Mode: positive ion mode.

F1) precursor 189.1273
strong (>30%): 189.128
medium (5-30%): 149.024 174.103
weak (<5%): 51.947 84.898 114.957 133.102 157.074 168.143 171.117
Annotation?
Composition C13H17O+; not identified further. (p = 0.96). RT 371 s.
Candidates, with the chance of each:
0.20 COC(=O)Cc1ccc(C(C)(C)C)cc1 as [M+H-H2O]+
0.05 2,6,7,8-tetramethyl-2H-chromene, Cc1cc2c(c(C)c1C)OC(C)C=C2 as [M+H]+
0.04 3,4,5,6,7-pentamethyl-1-benzofuran, Cc1c(C)c(C)c2c(C)coc2c1C as [M+H]+
0.71 something else
Peak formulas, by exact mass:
189.128 C13H17O+ precursor
174.103 C12H14O+•
171.117 C13H15+
133.102 C10H13+

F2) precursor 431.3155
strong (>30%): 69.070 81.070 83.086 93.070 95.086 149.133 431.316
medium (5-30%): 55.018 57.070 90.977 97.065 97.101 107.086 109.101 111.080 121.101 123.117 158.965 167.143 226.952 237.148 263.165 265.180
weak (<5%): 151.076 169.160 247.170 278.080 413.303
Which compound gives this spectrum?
Composition C27H43O4+; not identified further. (p = 0.95). RT 374 s.
Peak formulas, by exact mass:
431.316 C27H43O4+ precursor
265.180 C16H25O3+
263.165 C16H23O3+
247.170 C16H23O2+
237.148 C14H21O3+
169.160 C11H21O+
167.143 C11H19O+
151.076 C9H11O2+
149.133 C11H17+
123.117 C9H15+
121.101 C9H13+
111.080 C7H11O+
109.101 C8H13+
107.086 C8H11+
97.101 C7H13+
97.065 C6H9O+
95.086 C7H11+
93.070 C7H9+
83.086 C6H11+
81.070 C6H9+
69.070 C5H9+
57.070 C4H9+
55.018 C3H3O+

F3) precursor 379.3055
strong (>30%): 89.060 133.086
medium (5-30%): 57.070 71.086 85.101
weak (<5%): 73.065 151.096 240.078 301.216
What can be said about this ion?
Composition C20H43O6+; not identified further. (p = 1.00). RT 378 s.
Peak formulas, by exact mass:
133.086 C6H13O3+
89.060 C4H9O2+
85.101 C6H13+
71.086 C5H11+
57.070 C4H9+

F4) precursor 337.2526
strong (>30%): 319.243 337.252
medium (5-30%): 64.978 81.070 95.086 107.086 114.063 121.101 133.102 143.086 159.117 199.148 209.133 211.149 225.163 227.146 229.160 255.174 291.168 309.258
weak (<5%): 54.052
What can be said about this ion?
Composition C24H33O+; not identified further. (p = 0.96). RT 383 s.
Peak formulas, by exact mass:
337.252 C24H33O+ precursor
319.243 C24H31+
309.258 C23H33+
229.160 C16H21O+
225.163 C17H21+
211.149 C16H19+
209.133 C16H17+
199.148 C15H19+
159.117 C12H15+
143.086 C11H11+
133.102 C10H13+
121.101 C9H13+
107.086 C8H11+
95.086 C7H11+
81.070 C6H9+

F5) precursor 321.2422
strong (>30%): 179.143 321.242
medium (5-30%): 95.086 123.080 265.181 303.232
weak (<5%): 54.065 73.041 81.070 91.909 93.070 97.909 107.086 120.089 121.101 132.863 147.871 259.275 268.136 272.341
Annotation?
Composition C20H33O3+; not identified further. (p = 1.00). RT 384 s.
Peak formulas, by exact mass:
321.242 C20H33O3+ precursor
303.232 C20H31O2+
265.181 C16H25O3+
179.143 C12H19O+
123.080 C8H11O+
107.086 C8H11+
95.086 C7H11+
81.070 C6H9+

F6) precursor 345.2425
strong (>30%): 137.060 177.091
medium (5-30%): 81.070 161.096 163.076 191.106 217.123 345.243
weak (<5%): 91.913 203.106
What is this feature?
Composition C22H33O3+; not identified further. (p = 1.00). RT 390 s.
Peak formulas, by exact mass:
345.243 C22H33O3+ precursor
217.123 C14H17O2+
191.106 C12H15O2+
177.091 C11H13O2+
163.076 C10H11O2+
161.096 C11H13O+
137.060 C8H9O2+
81.070 C6H9+

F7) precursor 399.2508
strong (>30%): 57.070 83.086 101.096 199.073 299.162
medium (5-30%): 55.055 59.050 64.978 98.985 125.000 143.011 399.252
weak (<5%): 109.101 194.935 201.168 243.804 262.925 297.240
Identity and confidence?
Composition C18H40O7P+; not identified further. (p = 1.00). RT 391 s.
Peak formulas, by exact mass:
399.252 C18H40O7P+ precursor
299.162 C12H28O6P+
199.073 C6H16O5P+
143.011 C2H8O5P+
125.000 C2H6O4P+
101.096 C6H13O+
98.985 H4O4P+
83.086 C6H11+
59.050 C3H7O+
57.070 C4H9+
55.055 C4H7+

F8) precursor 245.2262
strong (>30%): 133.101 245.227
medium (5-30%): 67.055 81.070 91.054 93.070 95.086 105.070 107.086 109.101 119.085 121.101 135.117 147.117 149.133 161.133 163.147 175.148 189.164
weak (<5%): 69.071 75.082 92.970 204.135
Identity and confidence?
Composition C18H29+; not identified further. (p = 1.00). RT 392 s.
Peak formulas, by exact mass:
245.227 C18H29+ precursor
189.164 C14H21+
175.148 C13H19+
161.133 C12H17+
149.133 C11H17+
147.117 C11H15+
135.117 C10H15+
133.101 C10H13+
121.101 C9H13+
119.085 C9H11+
109.101 C8H13+
107.086 C8H11+
105.070 C8H9+
95.086 C7H11+
93.070 C7H9+
91.054 C7H7+
81.070 C6H9+
69.071 C5H9+
67.055 C5H7+

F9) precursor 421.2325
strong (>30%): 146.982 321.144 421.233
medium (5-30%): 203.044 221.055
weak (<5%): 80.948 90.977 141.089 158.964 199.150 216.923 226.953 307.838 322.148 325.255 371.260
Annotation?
Ion C18H39NaO7P+, likely [M+Na]+ of C18H39O7P; structure open. (p = 0.99). RT 393 s.
Candidates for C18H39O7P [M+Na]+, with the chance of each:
0.17 Tri(butoxyethyl)phosphate, CCCCOCCOP(=O)(OCCOCCCC)OCCOCCCC
0.83 something else
Peak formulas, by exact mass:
421.233 C18H39NaO7P+ precursor
321.144 C12H27NaO6P+
221.055 C6H15NaO5P+
203.044 C6H13NaO4P+
146.982 C2H5NaO4P+
141.089 C6H14NaO2+

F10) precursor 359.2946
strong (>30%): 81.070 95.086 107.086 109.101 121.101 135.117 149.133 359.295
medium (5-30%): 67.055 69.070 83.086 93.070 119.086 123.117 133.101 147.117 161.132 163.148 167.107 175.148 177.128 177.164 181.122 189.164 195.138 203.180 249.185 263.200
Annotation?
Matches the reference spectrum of Lithocholic acid. Formula C24H40O3, ion [M+H-H2O]+, structure C1(C(C)CCC(=O)O)CCC2C3CCC4CC(O)CCC4(C)C3CCC12C. Stereochemistry is not determined. RT 396 s.
Peak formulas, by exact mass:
359.295 C24H39O2+ precursor
263.200 C17H27O2+
249.185 C16H25O2+
203.180 C15H23+
195.138 C12H19O2+
189.164 C14H21+
181.122 C11H17O2+
177.164 C13H21+
177.128 C12H17O+
175.148 C13H19+
167.107 C10H15O2+
163.148 C12H19+
161.132 C12H17+
149.133 C11H17+
147.117 C11H15+
135.117 C10H15+
133.101 C10H13+
123.117 C9H15+
121.101 C9H13+
119.086 C9H11+
109.101 C8H13+
107.086 C8H11+
95.086 C7H11+
93.070 C7H9+
83.086 C6H11+
81.070 C6H9+
69.070 C5H9+
67.055 C5H7+

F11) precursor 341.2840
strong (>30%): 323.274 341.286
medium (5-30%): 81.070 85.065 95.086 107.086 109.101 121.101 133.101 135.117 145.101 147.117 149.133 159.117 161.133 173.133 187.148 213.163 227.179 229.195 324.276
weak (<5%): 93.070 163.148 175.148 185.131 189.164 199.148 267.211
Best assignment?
Composition C24H37O+; not identified further. Class: Steroids and steroid derivatives. (p = 1.00). RT 396 s.
Candidates, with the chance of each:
0.04 CC(CCC=O)C1CCC2C3CCC4CC(O)CCC4(C)C3=CCC12C as [M+H-H2O]+
0.03 CC(=O)CCCC1CCC2C3CC=C4CC(O)CCC4(C)C3CCC12C as [M+H-H2O]+
0.03 Lithocholic acid, CC(CCC(=O)O)C1CCC2C3CCC4CC(O)CCC4(C)C3CCC12C as [M+H-2H2O]+
0.90 something else
Peak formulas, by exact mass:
341.286 C24H37O+ precursor
323.274 C24H35+
267.211 C20H27+
229.195 C17H25+
227.179 C17H23+
213.163 C16H21+
199.148 C15H19+
189.164 C14H21+
187.148 C14H19+
175.148 C13H19+
173.133 C13H17+
163.148 C12H19+
161.133 C12H17+
159.117 C12H15+
149.133 C11H17+
147.117 C11H15+
145.101 C11H13+
135.117 C10H15+
133.101 C10H13+
121.101 C9H13+
109.101 C8H13+
107.086 C8H11+
95.086 C7H11+
93.070 C7H9+
85.065 C5H9O+
81.070 C6H9+

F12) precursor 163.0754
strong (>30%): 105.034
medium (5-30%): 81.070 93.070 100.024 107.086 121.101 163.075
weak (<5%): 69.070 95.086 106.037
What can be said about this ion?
Composition C10H11O2+; not identified further. (p = 1.00). RT 396 s.
Peak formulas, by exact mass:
163.075 C10H11O2+ precursor
107.086 C8H11+
105.034 C7H5O+
93.070 C7H9+
81.070 C6H9+

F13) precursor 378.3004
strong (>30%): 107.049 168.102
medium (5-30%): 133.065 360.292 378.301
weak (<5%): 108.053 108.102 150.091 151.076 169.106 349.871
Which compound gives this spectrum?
Composition C23H40NO3+; not identified further. (p = 1.00). RT 397 s.
Peak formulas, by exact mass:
378.301 C23H40NO3+ precursor
168.102 C9H14NO2+
133.065 C9H9O+
107.049 C7H7O+

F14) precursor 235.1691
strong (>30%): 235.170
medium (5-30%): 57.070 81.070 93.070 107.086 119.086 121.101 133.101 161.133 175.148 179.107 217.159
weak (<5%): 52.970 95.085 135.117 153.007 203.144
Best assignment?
Composition C15H23O2+; not identified further. (p = 1.00). RT 403 s.
Candidates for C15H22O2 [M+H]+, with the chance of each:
0.08 COC(=O)C1C2CCC=C2C2CC(C)(C)CC21
0.05 methyl 4-(2-adamantylidene)butanoate, COC(=O)CCC=C1C2CC3CC(C2)CC1C3
0.03 methyl 2-(4-tetracyclo[6.2.1.13,6.02,7]dodecanyl)acetate, COC(=O)CC1CC2CC1C1C3CCC(C3)C21
0.84 something else
Peak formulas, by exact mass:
235.170 C15H23O2+ precursor
217.159 C15H21O+
203.144 C14H19O+
179.107 C11H15O2+
175.148 C13H19+
161.133 C12H17+
135.117 C10H15+
133.101 C10H13+
121.101 C9H13+
119.086 C9H11+
107.086 C8H11+
95.085 C7H11+
93.070 C7H9+
81.070 C6H9+
57.070 C4H9+

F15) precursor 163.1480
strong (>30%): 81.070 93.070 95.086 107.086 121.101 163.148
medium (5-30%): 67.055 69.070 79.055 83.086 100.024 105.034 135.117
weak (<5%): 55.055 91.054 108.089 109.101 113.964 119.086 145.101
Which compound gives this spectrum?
Composition C12H19+; not identified further. (p = 0.99). RT 404 s.
Peak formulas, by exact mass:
163.148 C12H19+ precursor
135.117 C10H15+
121.101 C9H13+
107.086 C8H11+
95.086 C7H11+
93.070 C7H9+
83.086 C6H11+
81.070 C6H9+
79.055 C6H7+
69.070 C5H9+
67.055 C5H7+

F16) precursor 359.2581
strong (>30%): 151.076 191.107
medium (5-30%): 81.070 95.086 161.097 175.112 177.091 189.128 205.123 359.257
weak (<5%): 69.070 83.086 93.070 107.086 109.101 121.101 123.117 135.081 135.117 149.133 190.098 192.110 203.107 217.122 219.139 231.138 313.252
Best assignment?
Composition C23H35O3+; not identified further. (p = 1.00). RT 409 s.
Peak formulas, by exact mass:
359.257 C23H35O3+ precursor
205.123 C13H17O2+
191.107 C12H15O2+
189.128 C13H17O+
177.091 C11H13O2+
175.112 C12H15O+
161.097 C11H13O+
151.076 C9H11O2+
135.117 C10H15+
95.086 C7H11+
81.070 C6H9+

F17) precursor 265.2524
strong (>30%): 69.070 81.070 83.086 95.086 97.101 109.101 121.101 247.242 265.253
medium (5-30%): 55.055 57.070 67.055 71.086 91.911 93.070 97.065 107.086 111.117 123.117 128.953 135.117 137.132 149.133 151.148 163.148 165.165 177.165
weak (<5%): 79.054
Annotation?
[M+H-H2O]+ of FA 18:1, C18H34O2; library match, given at the level the spectrum supports. RT 412 s.
Peak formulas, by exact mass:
265.253 C18H33O+ precursor
247.242 C18H31+
177.165 C13H21+
165.165 C12H21+
163.148 C12H19+
151.148 C11H19+
149.133 C11H17+
137.132 C10H17+
135.117 C10H15+
123.117 C9H15+
121.101 C9H13+
111.117 C8H15+
109.101 C8H13+
107.086 C8H11+
97.101 C7H13+
97.065 C6H9O+
95.086 C7H11+
93.070 C7H9+
83.086 C6H11+
81.070 C6H9+
79.054 C6H7+
71.086 C5H11+
69.070 C5H9+
67.055 C5H7+
57.070 C4H9+
55.055 C4H7+

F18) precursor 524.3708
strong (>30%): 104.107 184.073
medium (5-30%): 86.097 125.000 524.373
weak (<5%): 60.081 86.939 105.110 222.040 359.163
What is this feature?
Level 3: LPC 18:0 | C26H54NO7P | [M+H]+. RT 412 s.
Peak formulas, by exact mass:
524.373 C26H55NO7P+ precursor
184.073 C5H15NO4P+
125.000 C2H6O4P+
104.107 C5H14NO+
86.097 C5H12N+

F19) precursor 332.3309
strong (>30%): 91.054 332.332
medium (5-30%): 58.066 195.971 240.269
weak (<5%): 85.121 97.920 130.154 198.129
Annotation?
Benzyl-dimethyl-tetradecylammonium, CCCCCCCCCCCCCC[N+](C)(C)Cc1ccccc1 or a close isomer (C23H42N, [M]+). Class: Benzene and substituted derivatives. (p = 0.92). RT 413 s.
Candidates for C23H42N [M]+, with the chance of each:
0.92 Benzyl-dimethyl-tetradecylammonium, CCCCCCCCCCCCCC[N+](C)(C)Cc1ccccc1
0.08 something else
Peak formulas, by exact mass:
332.332 C23H42N+ precursor
240.269 C16H34N+
91.054 C7H7+
58.066 C3H8N+

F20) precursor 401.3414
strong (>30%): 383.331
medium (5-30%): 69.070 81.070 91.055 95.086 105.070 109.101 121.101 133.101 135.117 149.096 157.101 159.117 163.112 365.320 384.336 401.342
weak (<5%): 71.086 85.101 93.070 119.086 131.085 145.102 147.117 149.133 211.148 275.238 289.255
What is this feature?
Composition C27H45O2+; not identified further. Class: Steroids and steroid derivatives. (p = 1.00). RT 414 s.
Peak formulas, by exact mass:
401.342 C27H45O2+ precursor
383.331 C27H43O+
365.320 C27H41+
163.112 C11H15O+
159.117 C12H15+
157.101 C12H13+
149.133 C11H17+
149.096 C10H13O+
147.117 C11H15+
145.102 C11H13+
135.117 C10H15+
133.101 C10H13+
131.085 C10H11+
121.101 C9H13+
119.086 C9H11+
109.101 C8H13+
105.070 C8H9+
95.086 C7H11+
91.055 C7H7+
81.070 C6H9+
71.086 C5H11+
69.070 C5H9+

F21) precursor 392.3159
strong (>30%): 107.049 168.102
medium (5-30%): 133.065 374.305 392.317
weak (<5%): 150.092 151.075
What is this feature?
Ion C24H42NO3+, likely [M+H]+ of C24H41NO3; structure open. (p = 0.99). RT 418 s.
Candidates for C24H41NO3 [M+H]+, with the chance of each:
0.16 CCCCCCCCCCCCCCC(=O)NC(CO)Cc1ccc(O)cc1 (in silico)
0.84 something else
Peak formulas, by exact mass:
392.317 C24H42NO3+ precursor
374.305 C24H40NO2+
168.102 C9H14NO2+
150.092 C9H12NO+
133.065 C9H9O+
107.049 C7H7O+

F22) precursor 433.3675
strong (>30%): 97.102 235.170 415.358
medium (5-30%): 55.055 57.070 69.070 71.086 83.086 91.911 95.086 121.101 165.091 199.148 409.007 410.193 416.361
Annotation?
Tentative composition C28H49O3+. (p = 0.74). RT 420 s.
Peak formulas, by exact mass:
415.358 C28H47O2+
235.170 C15H23O2+
199.148 C15H19+
165.091 C10H13O2+
121.101 C9H13+
97.102 C7H13+
95.086 C7H11+
83.086 C6H11+
71.086 C5H11+
69.070 C5H9+
57.070 C4H9+
55.055 C4H7+

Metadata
Sample origin: Rattus norvegicus
Acquired on: Q Exactive
Preparation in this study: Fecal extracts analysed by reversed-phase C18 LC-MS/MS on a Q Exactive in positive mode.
This injection: material: feces; treatment: control diet; setting: chronic disruption of rhythms
Title: ONR Primary - Rat - fecal
Accession: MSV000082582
